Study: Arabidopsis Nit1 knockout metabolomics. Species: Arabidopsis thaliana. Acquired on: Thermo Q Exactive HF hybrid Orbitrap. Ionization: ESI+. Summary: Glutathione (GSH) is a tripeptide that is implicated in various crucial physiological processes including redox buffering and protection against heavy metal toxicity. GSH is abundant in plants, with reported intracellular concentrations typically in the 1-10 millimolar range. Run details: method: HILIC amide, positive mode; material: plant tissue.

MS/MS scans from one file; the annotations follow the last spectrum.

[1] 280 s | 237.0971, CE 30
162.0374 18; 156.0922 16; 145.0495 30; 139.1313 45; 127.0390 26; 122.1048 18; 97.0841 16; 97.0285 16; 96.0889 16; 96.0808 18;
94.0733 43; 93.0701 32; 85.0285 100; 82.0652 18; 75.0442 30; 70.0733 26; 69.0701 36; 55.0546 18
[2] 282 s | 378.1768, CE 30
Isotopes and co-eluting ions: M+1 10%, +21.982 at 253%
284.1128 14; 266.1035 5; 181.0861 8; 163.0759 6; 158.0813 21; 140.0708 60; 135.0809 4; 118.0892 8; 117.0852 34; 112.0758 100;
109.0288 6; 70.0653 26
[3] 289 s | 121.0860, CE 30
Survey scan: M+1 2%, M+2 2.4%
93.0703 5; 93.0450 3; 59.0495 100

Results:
1 (237.0971): The ion is C9H17O7+. This ion alone may not settle the call.
Fragment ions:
- 145.0495: C6H9O4+ (loss of C3H8O3)
- 127.0390: C6H7O3+
- 97.0285: C5H5O2+
- 93.0701: C7H9+
- 85.0285: C4H5O2+
- 75.0442: C3H7O2+
- 69.0701: C5H9+
- 55.0546: C4H7+
2 (378.1768): Ion C16H28NO9+, likely [M+H]+ of C16H27NO9; structure open. Class: Carboxylic acids and derivatives.
Fragment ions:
- 284.1128: C13H18NO6+ (loss of C3H10O3)
- 181.0861: C10H13O3+
- 163.0759: C10H11O2+
- 158.0813: C7H12NO3+
- 140.0708: C7H10NO2+
- 135.0809: C9H11O+
- 112.0758: C6H10NO+
- 109.0288: C6H5O2+
- 70.0653: C4H8N+
3 (121.0860): Ion C5H13O3+, likely [M+H]+ of C5H12O3; structure open.
Possible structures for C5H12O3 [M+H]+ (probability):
- 11% 2-(2-Methoxyethoxy)ethanol, COCCOCCO
- 89% other
Fragment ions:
- 59.0495: C3H7O+ (loss of C2H6O2)
